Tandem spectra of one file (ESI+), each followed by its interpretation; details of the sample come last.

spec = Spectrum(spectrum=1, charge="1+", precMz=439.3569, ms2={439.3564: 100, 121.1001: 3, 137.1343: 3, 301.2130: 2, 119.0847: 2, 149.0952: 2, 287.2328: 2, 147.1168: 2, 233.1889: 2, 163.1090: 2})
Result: Ion formula C30H47O2+; adduct and structure open. Confidence 0.96. RT = 492 s.
Peak assignments: 439.3564 C30H47O2+ precursor; 301.2130 C20H29O2+; 233.1889 C16H25O+; 149.0952 C10H13O+; 121.1001 C9H13+; 119.0847 C9H11+

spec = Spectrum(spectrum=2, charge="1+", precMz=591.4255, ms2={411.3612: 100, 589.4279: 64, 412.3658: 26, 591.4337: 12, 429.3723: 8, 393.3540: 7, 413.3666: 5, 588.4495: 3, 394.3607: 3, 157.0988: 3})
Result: Likely formula C35H58O7 ([M+H]+, ion C35H59O7+). Confidence 0.92. RT = 427 s.
Peak assignments: 411.3612 C29H47O+
Chance of each structure for C35H58O7 [M+H]+: CCC(CCC(C)C1CCC2C3C(=O)C=C4CC(OC5OC(CO)C(O)C(O)C5O)CCC4(C)C3CCC12C)C(C)C (0.47); none of these (0.53)

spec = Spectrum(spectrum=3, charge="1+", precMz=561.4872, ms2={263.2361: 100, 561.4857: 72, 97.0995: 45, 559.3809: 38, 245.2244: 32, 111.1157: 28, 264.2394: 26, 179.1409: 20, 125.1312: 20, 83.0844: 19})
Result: Ion formula C36H65O4+; adduct and structure open. Confidence 1.00. RT = 434 s.
Peak assignments: 561.4857 C36H65O4+ precursor; 263.2361 C18H31O+; 245.2244 C18H29+; 179.1409 C12H19O+; 125.1312 C9H17+; 111.1157 C8H15+; 83.0844 C6H11+

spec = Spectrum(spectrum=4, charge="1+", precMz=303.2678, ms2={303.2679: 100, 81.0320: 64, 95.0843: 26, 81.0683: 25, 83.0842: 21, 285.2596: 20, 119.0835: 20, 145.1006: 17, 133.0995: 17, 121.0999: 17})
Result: Ion formula C21H35O+; adduct and structure open. Confidence 1.00. RT = 436 s.
Peak assignments: 303.2679 C21H35O+ precursor; 145.1006 C11H13+; 133.0995 C10H13+; 121.0999 C9H13+; 95.0843 C7H11+; 83.0842 C6H11+; 81.0320 C5H5O+
Chance of each structure for C21H34O [M+H]+: 2-[(8Z,11Z)-heptadeca-8,11-dienyl]furan, CCCCCC=CCC=CCCCCCCCc1ccco1 (0.11); none of these (0.89)

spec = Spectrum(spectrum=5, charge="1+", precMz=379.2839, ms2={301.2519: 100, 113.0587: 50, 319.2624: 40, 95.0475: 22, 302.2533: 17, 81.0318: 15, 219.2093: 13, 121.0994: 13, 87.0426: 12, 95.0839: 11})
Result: Ion formula C23H39O4+; adduct and structure open. Confidence 1.00. RT = 425 s.
Peak assignments: 319.2624 C21H35O2+ (loss of C2H4O2); 301.2519 C21H33O+ (loss of C2H6O3); 219.2093 C16H27+; 121.0994 C9H13+; 113.0587 C6H9O2+; 95.0839 C7H11+; 95.0475 C6H7O+; 87.0426 C4H7O2+

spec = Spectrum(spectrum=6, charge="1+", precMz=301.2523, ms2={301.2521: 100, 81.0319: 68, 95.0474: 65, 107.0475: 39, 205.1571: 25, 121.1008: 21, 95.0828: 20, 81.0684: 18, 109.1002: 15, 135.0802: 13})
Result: Ion formula C21H33O+; adduct and structure open. Confidence 0.98. RT = 422 s.
Peak assignments: 301.2521 C21H33O+ precursor; 205.1571 C14H21O+ (loss of C7H12); 135.0802 C9H11O+; 121.1008 C9H13+; 109.1002 C8H13+; 107.0475 C7H7O+; 81.0684 C6H9+; 81.0319 C5H5O+
Chance of each structure for C21H32O [M+H]+: 2-[(1E,8Z,11Z)-heptadeca-1,8,11-trienyl]furan, CCCCCC=CCC=CCCCCCC=Cc1ccco1 (0.19); none of these (0.81)

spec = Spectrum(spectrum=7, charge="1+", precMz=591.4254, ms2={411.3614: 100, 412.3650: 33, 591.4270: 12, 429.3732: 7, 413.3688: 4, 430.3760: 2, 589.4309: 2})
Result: Likely formula C35H58O7 ([M+H]+, ion C35H59O7+). Confidence 0.95. RT = 429 s.
Peak assignments: 591.4270 C35H59O7+ precursor; 411.3614 C29H47O+
Chance of each structure for C35H58O7 [M+H]+: CCC(CCC(C)C1CCC2C3C(=O)C=C4CC(OC5OC(CO)C(O)C(O)C5O)CCC4(C)C3CCC12C)C(C)C (0.47); none of these (0.53)

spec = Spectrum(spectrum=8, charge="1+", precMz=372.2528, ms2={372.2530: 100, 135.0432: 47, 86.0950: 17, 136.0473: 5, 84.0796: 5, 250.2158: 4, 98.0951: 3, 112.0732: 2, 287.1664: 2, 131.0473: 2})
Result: Level 3: related to the [M+H]+ ion of Piperolein B, O=C(CCCCCCC=Cc1ccc2c(c1)OCO2)N1CCCCC1, with +C2H4 (+28.0313 Da). Ion C23H34NO3+, neutral C23H33NO3. The formula is firmer than the structure. RT = 403 s.
Peak assignments: 372.2530 C23H34NO3+ precursor; 250.2158 C16H28NO+; 135.0432 C8H7O2+; 131.0473 C9H7O+; 98.0951 C6H12N+; 86.0950 C5H12N+; 84.0796 C5H10N+

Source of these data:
Organism or sample type: Homo sapiens
Mass spectrometer: maXis
Material: feces
Title: Danone fermentation study
